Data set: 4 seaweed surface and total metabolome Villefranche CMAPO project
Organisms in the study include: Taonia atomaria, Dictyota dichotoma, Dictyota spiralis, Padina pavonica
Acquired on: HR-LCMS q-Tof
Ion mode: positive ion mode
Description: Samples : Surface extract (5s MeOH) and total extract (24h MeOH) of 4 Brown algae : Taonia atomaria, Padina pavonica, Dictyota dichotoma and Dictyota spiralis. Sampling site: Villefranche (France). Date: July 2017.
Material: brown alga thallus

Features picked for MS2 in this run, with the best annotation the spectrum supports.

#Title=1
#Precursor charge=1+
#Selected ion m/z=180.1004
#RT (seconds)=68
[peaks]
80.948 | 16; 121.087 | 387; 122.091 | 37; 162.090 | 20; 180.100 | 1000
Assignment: Likely formula C10H13NO2 ([M+H]+, ion C10H14NO2+). Class: Pyridines and derivatives. Estimated probability 0.95.
Peaks:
  121.087 C8H11N+•
  162.090 C10H12NO+ (H2O lost)
  180.100 C10H14NO2+ (precursor)

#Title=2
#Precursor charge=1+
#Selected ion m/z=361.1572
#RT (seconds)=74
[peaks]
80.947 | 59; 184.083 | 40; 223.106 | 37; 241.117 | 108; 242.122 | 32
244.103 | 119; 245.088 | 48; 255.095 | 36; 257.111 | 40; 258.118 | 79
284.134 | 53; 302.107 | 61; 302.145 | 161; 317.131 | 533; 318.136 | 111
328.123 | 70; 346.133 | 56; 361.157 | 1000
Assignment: Likely formula C15H24N2O8 ([M+H]+, ion C15H25N2O8+). Class: Carboxylic acids and derivatives. Estimated probability 0.98.
Peaks:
  223.106 C11H15N2O3+
  241.117 C11H17N2O4+
  244.103 C10H16N2O5+•
  255.095 C11H15N2O5+
  257.111 C11H17N2O5+
  258.118 C11H18N2O5+•
  302.145 C13H22N2O6+•
  317.131 C13H21N2O7+ (C2H4O lost)
  328.123 C14H20N2O7+•
  346.133 C14H22N2O8+•
  361.157 C15H25N2O8+ (precursor)
Ranked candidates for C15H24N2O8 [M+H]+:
  COC1=C(NC(C(=O)O)C(C)O)CC(O)(CO)CC1=NC=C(O)CO (in silico) 13%
  COC1=C(NCC(C)=O)CC(O)(CO)C(O)C1=NC(C(=O)O)C(C)O 5%
  other 82%

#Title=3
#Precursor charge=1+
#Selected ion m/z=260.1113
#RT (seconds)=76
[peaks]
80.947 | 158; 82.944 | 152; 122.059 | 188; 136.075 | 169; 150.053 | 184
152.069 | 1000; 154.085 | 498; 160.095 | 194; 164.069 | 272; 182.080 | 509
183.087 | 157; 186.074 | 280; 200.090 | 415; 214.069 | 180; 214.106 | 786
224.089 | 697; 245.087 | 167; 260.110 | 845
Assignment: Likely formula C11H17NO6 ([M+H]+, ion C11H18NO6+). Class: Carboxylic acids and derivatives. Estimated probability 0.96.
Peaks:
  122.059 C7H8NO+
  136.075 C8H10NO+
  150.053 C8H8NO2+
  152.069 C8H10NO2+
  154.085 C8H12NO2+
  160.095 C7H14NO3+
  164.069 C9H10NO2+ (C2H8O4 lost)
  182.080 C9H12NO3+ (C2H6O3 lost)
  186.074 C8H12NO4+ (C3H6O2 lost)
  200.090 C9H14NO4+ (C2H4O2 lost)
  214.069 C9H12NO5+ (C2H6O lost)
  214.106 C10H16NO4+ (CH2O2 lost)
  224.089 C11H14NO4+ (2 H2O lost)
  245.087 C10H15NO6+•
  260.110 C11H18NO6+ (precursor)

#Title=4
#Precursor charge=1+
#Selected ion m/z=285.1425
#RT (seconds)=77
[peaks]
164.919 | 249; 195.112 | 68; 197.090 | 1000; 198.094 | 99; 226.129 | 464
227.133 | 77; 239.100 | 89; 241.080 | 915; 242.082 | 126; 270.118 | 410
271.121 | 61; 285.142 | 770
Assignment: Palythene, CC=CNC1=C(OC)C(=NCC(=O)O)CC(O)(CO)C1; C13H20N2O5, [M+H]+. No standard was run. Estimated probability 0.95.
Peaks:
  195.112 C10H15N2O2+ (C3H6O3 lost)
  197.090 C9H13N2O3+ (C4H8O2 lost)
  226.129 C11H18N2O3+•
  239.100 C11H15N2O4+ (C2H6O lost)
  241.080 C10H13N2O5+ (C3H8 lost)
  285.142 C13H21N2O5+ (precursor)
Ranked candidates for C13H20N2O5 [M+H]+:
  Palythene, CC=CNC1=C(OC)C(=NCC(=O)O)CC(O)(CO)C1 95%
  other 5%

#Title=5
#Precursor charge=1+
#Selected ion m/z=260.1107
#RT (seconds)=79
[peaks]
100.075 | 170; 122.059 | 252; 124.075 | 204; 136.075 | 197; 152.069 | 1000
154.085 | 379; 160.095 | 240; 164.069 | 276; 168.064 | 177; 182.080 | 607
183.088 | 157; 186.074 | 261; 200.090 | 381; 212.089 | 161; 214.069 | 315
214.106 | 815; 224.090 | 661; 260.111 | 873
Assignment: Likely formula C11H17NO6 ([M+H]+, ion C11H18NO6+). Class: Carboxylic acids and derivatives. Estimated probability 0.96.
Peaks:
  100.075 C5H10NO+
  122.059 C7H8NO+
  124.075 C7H10NO+
  136.075 C8H10NO+
  152.069 C8H10NO2+
  154.085 C8H12NO2+
  160.095 C7H14NO3+
  164.069 C9H10NO2+ (C2H8O4 lost)
  168.064 C8H10NO3+ (C3H8O3 lost)
  182.080 C9H12NO3+ (C2H6O3 lost)
  183.088 C9H13NO3+•
  186.074 C8H12NO4+ (C3H6O2 lost)
  200.090 C9H14NO4+ (C2H4O2 lost)
  212.089 C10H14NO4+ (CH4O2 lost)
  214.069 C9H12NO5+ (C2H6O lost)
  214.106 C10H16NO4+ (CH2O2 lost)
  224.090 C11H14NO4+ (2 H2O lost)
  260.111 C11H18NO6+ (precursor)

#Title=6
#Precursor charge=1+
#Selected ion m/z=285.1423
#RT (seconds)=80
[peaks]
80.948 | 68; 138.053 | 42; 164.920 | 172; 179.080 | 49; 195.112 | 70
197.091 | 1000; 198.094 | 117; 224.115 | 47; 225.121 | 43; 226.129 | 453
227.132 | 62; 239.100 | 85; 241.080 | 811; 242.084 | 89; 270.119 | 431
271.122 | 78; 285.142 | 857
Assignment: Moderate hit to Palythene, CC=CNC1=C(OC)C(=NCC(=O)O)CC(O)(CO)C1; C13H20N2O5 as [M+H]+. The formula is firmer than the structure. The spectrum does not separate it from CCC=NC1=C(OC)C(=NCC(=O)O)CC(O)(CO)C1. Compound class: Organic acids and derivatives > Carboxylic acids and derivatives.
Peaks:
  138.053 C7H8NO2+
  179.080 C9H11N2O2+
  195.112 C10H15N2O2+ (C3H6O3 lost)
  197.091 C9H13N2O3+ (C4H8O2 lost)
  226.129 C11H18N2O3+•
  239.100 C11H15N2O4+ (C2H6O lost)
  241.080 C10H13N2O5+ (C3H8 lost)
  270.119 C12H18N2O5+•
  285.142 C13H21N2O5+ (precursor)

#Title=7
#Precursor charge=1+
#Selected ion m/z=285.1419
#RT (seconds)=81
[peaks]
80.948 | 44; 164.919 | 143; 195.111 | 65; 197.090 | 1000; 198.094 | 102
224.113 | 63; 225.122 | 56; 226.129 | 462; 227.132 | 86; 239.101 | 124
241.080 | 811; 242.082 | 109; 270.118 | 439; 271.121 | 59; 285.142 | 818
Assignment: Putatively Palythene (C13H20N2O5, [M+H]+): CC=CNC1=C(OC)C(=NCC(=O)O)CC(O)(CO)C1 Alternative with the same formula: CCC=NC1=C(OC)C(=NCC(=O)O)CC(O)(CO)C1. Class: Carboxylic acids and derivatives.
Peaks:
  195.111 C10H15N2O2+ (C3H6O3 lost)
  197.090 C9H13N2O3+ (C4H8O2 lost)
  226.129 C11H18N2O3+•
  239.101 C11H15N2O4+ (C2H6O lost)
  241.080 C10H13N2O5+ (C3H8 lost)
  270.118 C12H18N2O5+•
  285.142 C13H21N2O5+ (precursor)

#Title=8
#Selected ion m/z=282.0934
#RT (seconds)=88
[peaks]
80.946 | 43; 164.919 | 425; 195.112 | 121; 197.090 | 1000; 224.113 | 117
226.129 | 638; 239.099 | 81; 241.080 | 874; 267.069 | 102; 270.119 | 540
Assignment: No annotation.

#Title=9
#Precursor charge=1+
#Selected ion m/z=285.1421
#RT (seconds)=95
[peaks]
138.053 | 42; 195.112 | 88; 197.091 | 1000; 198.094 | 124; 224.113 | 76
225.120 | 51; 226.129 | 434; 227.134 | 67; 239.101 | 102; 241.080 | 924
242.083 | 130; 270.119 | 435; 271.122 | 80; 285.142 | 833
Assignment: Palythene, C13H20N2O5, [M+H]+, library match (level 2). SMILES N(C=CC)C1=C(OC)C(=NCC(=O)O)CC(O)(CO)C1 Alternative with the same formula: CCC=NC1=C(OC)C(=NCC(=O)O)CC(O)(CO)C1.
Peaks:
  138.053 C7H8NO2+
  195.112 C10H15N2O2+ (C3H6O3 lost)
  197.091 C9H13N2O3+ (C4H8O2 lost)
  226.129 C11H18N2O3+•
  239.101 C11H15N2O4+ (C2H6O lost)
  241.080 C10H13N2O5+ (C3H8 lost)
  270.119 C12H18N2O5+•
  285.142 C13H21N2O5+ (precursor)

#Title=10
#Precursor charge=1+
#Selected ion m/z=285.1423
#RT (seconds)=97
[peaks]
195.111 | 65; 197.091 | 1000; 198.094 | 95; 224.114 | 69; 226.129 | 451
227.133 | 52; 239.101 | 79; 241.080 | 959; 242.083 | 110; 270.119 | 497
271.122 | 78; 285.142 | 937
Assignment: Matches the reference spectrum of Palythene. Formula C13H20N2O5, ion [M+H]+, structure CC=CNC1=C(OC)C(=NCC(=O)O)CC(O)(CO)C1. The spectrum does not separate it from CCC=NC1=C(OC)C(=NCC(=O)O)CC(O)(CO)C1. Belongs to Organic acids and derivatives > Carboxylic acids and derivatives.
Peaks:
  195.111 C10H15N2O2+ (C3H6O3 lost)
  197.091 C9H13N2O3+ (C4H8O2 lost)
  226.129 C11H18N2O3+•
  239.101 C11H15N2O4+ (C2H6O lost)
  241.080 C10H13N2O5+ (C3H8 lost)
  270.119 C12H18N2O5+•
  285.142 C13H21N2O5+ (precursor)

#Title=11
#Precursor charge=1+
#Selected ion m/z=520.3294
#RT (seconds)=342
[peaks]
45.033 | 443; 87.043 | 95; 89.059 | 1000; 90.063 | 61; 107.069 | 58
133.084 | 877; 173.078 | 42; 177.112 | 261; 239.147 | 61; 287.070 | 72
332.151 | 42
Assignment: Tentative: undecaethylene glycol (C22H46O12, [M+NH4]+), OCCOCCOCCOCCOCCOCCOCCOCCOCCOCCOCCO, or a close isomer. Class: Organic oxygen compounds / Organooxygen compounds.
Peaks:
  87.043 C4H7O2+
  89.059 C4H9O2+
  133.084 C6H13O3+
  177.112 C8H17O4+

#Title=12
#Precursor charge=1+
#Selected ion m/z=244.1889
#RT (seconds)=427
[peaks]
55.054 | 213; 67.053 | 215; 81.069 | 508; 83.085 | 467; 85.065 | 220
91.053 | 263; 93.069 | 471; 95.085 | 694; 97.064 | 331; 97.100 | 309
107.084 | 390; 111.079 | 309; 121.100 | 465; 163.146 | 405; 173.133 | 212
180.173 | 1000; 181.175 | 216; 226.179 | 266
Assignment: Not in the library, but it fragments like Brassylic acid (O=C(O)CCCCCCCCCCCC(=O)O) offset by -0.9840 = +HN -O. Formula C13H25NO3, [M+H]+. The link is tentative.
Peaks:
  55.054 C4H7+
  67.053 C5H7+
  81.069 C6H9+
  83.085 C6H11+
  85.065 C5H9O+
  91.053 C7H7+
  93.069 C7H9+
  95.085 C7H11+
  97.064 C6H9O+
  97.100 C7H13+
  121.100 C9H13+
  180.173 C12H22N+ (CH2O2 + H2O lost)
  226.179 C13H24NO2+ (H2O lost)

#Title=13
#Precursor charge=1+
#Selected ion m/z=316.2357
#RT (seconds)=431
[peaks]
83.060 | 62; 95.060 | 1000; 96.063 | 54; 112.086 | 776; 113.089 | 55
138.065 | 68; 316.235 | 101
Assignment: Likely formula C19H29N3O ([M+H]+, ion C19H30N3O+). Estimated probability 0.72.
Peaks:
  83.060 C4H7N2+
  95.060 C5H7N2+
  112.086 C5H10N3+
  138.065 C6H8N3O+
  316.235 C19H30N3O+ (precursor)

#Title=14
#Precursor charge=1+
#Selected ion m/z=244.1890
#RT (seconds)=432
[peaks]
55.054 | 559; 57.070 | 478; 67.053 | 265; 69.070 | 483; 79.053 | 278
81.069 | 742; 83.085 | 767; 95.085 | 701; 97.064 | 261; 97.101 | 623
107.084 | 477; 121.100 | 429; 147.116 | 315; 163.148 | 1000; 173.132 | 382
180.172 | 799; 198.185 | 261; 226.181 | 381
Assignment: Likely formula C13H25NO3 ([M+H]+, ion C13H26NO3+). Class: Fatty Acyls. Estimated probability 0.96.
Peaks:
  55.054 C4H7+
  57.070 C4H9+
  67.053 C5H7+
  69.070 C5H9+
  79.053 C6H7+
  81.069 C6H9+
  83.085 C6H11+
  95.085 C7H11+
  97.064 C6H9O+
  97.101 C7H13+
  107.084 C8H11+
  121.100 C9H13+
  147.116 C11H15+ (C2H11NO3 lost)
  163.148 C12H19+ (CH7NO3 lost)
  173.132 C13H17+ (H9NO3 lost)
Ranked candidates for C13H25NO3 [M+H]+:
  13-amino-13-oxotridecanoic acid, NC(=O)CCCCCCCCCCCC(=O)O (in silico) 17%
  other 83%

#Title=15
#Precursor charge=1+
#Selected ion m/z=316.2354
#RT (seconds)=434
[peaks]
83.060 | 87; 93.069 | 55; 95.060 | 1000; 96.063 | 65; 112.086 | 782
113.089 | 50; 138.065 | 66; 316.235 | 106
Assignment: Likely formula C19H29N3O ([M+H]+, ion C19H30N3O+). Estimated probability 0.72.
Peaks:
  83.060 C4H7N2+
  93.069 C7H9+
  95.060 C5H7N2+
  112.086 C5H10N3+
  138.065 C6H8N3O+
  316.235 C19H30N3O+ (precursor)

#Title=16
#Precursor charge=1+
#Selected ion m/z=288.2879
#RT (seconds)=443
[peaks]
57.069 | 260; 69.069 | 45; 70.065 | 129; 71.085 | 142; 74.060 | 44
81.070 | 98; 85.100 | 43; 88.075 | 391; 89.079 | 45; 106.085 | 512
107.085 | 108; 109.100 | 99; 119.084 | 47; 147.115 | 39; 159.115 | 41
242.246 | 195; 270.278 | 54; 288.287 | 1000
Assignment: Ion formula C17H38NO2+; adduct and structure open. Estimated probability 1.00.
Peaks:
  57.069 C4H9+
  69.069 C5H9+
  71.085 C5H11+
  81.070 C6H9+
  85.100 C6H13+
  107.085 C8H11+
  109.100 C8H13+
  242.246 C15H32NO+ (C2H6O lost)
  270.278 C17H36NO+ (H2O lost)
  288.287 C17H38NO2+ (precursor)

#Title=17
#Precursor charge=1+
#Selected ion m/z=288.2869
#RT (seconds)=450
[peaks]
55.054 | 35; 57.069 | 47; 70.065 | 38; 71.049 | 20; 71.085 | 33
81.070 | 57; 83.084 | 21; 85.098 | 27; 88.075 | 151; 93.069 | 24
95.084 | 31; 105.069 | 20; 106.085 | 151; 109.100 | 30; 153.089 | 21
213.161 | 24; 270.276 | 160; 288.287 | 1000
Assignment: Ion formula C17H38NO2+; adduct and structure open. Estimated probability 1.00.
Peaks:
  55.054 C4H7+
  57.069 C4H9+
  71.049 C4H7O+
  71.085 C5H11+
  81.070 C6H9+
  83.084 C6H11+
  93.069 C7H9+
  109.100 C8H13+
  270.276 C17H36NO+ (H2O lost)
  288.287 C17H38NO2+ (precursor)

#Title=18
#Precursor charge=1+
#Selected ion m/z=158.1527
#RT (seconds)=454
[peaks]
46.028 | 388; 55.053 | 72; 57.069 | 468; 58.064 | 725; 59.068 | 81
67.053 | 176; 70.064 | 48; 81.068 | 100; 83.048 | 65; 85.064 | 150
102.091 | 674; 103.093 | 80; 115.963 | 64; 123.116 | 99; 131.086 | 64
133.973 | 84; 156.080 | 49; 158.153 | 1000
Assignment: Likely formula C9H19NO ([M+H]+, ion C9H20NO+). Class: Piperidines. Estimated probability 0.91.
Peaks:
  46.028 CH4NO+
  55.053 C4H7+
  57.069 C4H9+
  58.064 C3H8N+
  67.053 C5H7+ (C4H13NO lost)
  70.064 C4H8N+ (C5H12O lost)
  83.048 C5H7O+ (C4H13N lost)
  85.064 C5H9O+ (C4H11N lost)
  102.091 C5H12NO+ (C4H8 lost)
  123.116 C9H15+ (H2O + NH3 lost)
  158.153 C9H20NO+ (precursor)
Ranked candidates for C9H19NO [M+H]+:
  2,2,6,6-Tetramethyl-4-piperidinol, CC1(C)CC(O)CC(C)(C)N1 34%
  2,2,5,6-tetramethylpiperidin-4-ol, CC1NC(C)(C)CC(O)C1C 3%
  other 63%

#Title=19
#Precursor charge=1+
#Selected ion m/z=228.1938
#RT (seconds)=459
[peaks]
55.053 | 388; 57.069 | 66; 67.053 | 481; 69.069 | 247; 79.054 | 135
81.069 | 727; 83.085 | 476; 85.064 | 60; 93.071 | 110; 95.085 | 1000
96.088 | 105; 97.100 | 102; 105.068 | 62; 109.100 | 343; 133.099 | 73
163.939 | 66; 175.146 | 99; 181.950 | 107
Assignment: Ion formula C13H26NO2+; adduct and structure open. Estimated probability 1.00.
Peaks:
  55.053 C4H7+
  57.069 C4H9+
  67.053 C5H7+
  69.069 C5H9+
  79.054 C6H7+
  81.069 C6H9+
  83.085 C6H11+
  85.064 C5H9O+
  95.085 C7H11+
  97.100 C7H13+
  109.100 C8H13+

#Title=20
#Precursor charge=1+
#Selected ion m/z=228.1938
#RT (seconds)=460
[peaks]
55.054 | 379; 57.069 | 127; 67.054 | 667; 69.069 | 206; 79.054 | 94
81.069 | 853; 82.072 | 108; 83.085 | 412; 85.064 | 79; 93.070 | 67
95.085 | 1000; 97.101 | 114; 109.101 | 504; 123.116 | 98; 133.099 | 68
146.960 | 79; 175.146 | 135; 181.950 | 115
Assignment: Ion formula C13H26NO2+; adduct and structure open. Estimated probability 1.00.
Peaks:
  55.054 C4H7+
  57.069 C4H9+
  67.054 C5H7+
  69.069 C5H9+
  79.054 C6H7+
  81.069 C6H9+
  83.085 C6H11+
  85.064 C5H9O+
  93.070 C7H9+
  95.085 C7H11+
  97.101 C7H13+
  109.101 C8H13+
  123.116 C9H15+

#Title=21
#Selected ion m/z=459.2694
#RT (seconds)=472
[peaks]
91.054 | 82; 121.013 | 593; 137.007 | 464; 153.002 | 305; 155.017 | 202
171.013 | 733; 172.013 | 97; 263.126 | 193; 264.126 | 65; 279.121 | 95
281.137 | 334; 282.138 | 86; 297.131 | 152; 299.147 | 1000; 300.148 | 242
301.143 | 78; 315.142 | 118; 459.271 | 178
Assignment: Unknown.

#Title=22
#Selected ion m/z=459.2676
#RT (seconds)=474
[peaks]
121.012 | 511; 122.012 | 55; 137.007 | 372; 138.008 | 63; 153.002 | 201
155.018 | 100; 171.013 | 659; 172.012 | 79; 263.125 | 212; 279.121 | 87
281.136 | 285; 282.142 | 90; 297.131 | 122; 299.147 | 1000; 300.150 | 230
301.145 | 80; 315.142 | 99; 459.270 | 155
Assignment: Unknown.

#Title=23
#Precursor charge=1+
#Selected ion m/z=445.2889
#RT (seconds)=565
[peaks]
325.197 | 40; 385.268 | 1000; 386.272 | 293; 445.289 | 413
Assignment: Likely formula C25H42O5 ([M+Na]+, ion C25H42NaO5+). Estimated probability 0.97.
Peaks:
  325.197 C16H30NaO5+
  385.268 C23H38NaO3+ (C2H4O2 lost)
  445.289 C25H42NaO5+ (precursor)

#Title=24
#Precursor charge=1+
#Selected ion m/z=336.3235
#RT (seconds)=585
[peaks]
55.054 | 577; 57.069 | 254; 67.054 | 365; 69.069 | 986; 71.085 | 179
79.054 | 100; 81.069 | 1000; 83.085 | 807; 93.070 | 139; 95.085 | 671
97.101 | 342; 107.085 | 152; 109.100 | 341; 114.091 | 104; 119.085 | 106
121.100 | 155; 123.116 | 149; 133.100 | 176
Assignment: Ion formula C22H42NO+; adduct and structure open. Estimated probability 0.99.
Peaks:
  55.054 C4H7+
  57.069 C4H9+
  67.054 C5H7+
  69.069 C5H9+
  71.085 C5H11+
  79.054 C6H7+
  81.069 C6H9+
  83.085 C6H11+
  93.070 C7H9+
  95.085 C7H11+
  97.101 C7H13+
  107.085 C8H11+
  109.100 C8H13+
  114.091 C6H12NO+
  119.085 C9H11+
  121.100 C9H13+
  123.116 C9H15+
  133.100 C10H13+

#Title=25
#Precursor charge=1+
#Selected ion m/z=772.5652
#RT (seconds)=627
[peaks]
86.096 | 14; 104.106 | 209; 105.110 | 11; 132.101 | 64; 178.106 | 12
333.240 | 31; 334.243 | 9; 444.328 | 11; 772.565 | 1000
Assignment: C46H77NO8, [M+H]+: DGCC 36:6 or an isomer (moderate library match). Sum composition; the individual chains are not resolved. (DGCC betaine lipid).
Peaks:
  104.106 C5H14NO+
  132.101 C6H14NO2+
  178.106 C7H16NO4+
  444.328 C24H46NO6+
  772.565 C46H78NO8+ (precursor)

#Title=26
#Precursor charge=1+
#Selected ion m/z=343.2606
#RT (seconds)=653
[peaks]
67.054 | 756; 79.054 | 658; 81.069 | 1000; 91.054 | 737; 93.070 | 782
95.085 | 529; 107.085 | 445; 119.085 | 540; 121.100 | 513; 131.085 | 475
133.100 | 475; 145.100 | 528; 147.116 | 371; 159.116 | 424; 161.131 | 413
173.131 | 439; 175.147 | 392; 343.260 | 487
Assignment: Ion formula C23H35O2+; adduct and structure open. Estimated probability 1.00.
Peaks:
  67.054 C5H7+
  79.054 C6H7+
  81.069 C6H9+
  91.054 C7H7+
  93.070 C7H9+
  95.085 C7H11+
  107.085 C8H11+
  119.085 C9H11+
  121.100 C9H13+
  131.085 C10H11+
  133.100 C10H13+
  145.100 C11H13+
  147.116 C11H15+
  159.116 C12H15+
  161.131 C12H17+
  173.131 C13H17+
  175.147 C13H19+
  343.260 C23H35O2+ (precursor)

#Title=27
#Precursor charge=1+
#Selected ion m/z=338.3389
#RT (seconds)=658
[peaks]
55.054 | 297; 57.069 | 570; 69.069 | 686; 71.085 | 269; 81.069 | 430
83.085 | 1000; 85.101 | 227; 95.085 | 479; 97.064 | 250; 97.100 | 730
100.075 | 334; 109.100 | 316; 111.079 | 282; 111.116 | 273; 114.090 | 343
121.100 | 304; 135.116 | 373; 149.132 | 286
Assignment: Lipid FA 22:1 amide (C22H43NO, [M+H]+), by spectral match. (fatty acid amide).
Peaks:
  55.054 C4H7+
  57.069 C4H9+
  69.069 C5H9+
  71.085 C5H11+
  81.069 C6H9+
  83.085 C6H11+
  85.101 C6H13+
  95.085 C7H11+
  97.064 C6H9O+
  97.100 C7H13+
  100.075 C5H10NO+
  109.100 C8H13+
  111.079 C7H11O+
  111.116 C8H15+
  114.090 C6H12NO+
  121.100 C9H13+
  135.116 C10H15+
  149.132 C11H17+

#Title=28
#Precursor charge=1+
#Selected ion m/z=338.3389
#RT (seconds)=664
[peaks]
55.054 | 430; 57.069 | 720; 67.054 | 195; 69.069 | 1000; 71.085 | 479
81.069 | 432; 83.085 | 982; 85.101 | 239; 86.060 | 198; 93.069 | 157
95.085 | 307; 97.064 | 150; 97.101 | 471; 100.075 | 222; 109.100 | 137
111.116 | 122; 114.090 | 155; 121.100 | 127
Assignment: Lipid FA 22:1 amide (C22H43NO, [M+H]+), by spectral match. Double-bond position and branching are not determined. Compound class: fatty acid amide.
Peaks:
  55.054 C4H7+
  57.069 C4H9+
  67.054 C5H7+
  69.069 C5H9+
  71.085 C5H11+
  81.069 C6H9+
  83.085 C6H11+
  85.101 C6H13+
  86.060 C4H8NO+
  93.069 C7H9+
  95.085 C7H11+
  97.064 C6H9O+
  97.101 C7H13+
  100.075 C5H10NO+
  109.100 C8H13+
  111.116 C8H15+
  114.090 C6H12NO+
  121.100 C9H13+

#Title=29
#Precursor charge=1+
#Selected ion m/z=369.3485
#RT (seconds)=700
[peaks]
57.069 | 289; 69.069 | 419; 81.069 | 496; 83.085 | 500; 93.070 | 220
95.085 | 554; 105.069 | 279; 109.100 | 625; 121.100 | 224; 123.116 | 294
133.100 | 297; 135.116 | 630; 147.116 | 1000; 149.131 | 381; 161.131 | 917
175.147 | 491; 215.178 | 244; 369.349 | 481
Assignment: Ion formula C27H45+; adduct and structure open. Class: Steroids and steroid derivatives. Estimated probability 1.00.
Peaks:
  57.069 C4H9+
  69.069 C5H9+
  81.069 C6H9+
  83.085 C6H11+
  93.070 C7H9+
  95.085 C7H11+
  105.069 C8H9+
  109.100 C8H13+
  121.100 C9H13+
  123.116 C9H15+
  133.100 C10H13+
  135.116 C10H15+
  147.116 C11H15+
  149.131 C11H17+
  161.131 C12H17+
  175.147 C13H19+
  215.178 C16H23+
  369.349 C27H45+ (precursor)
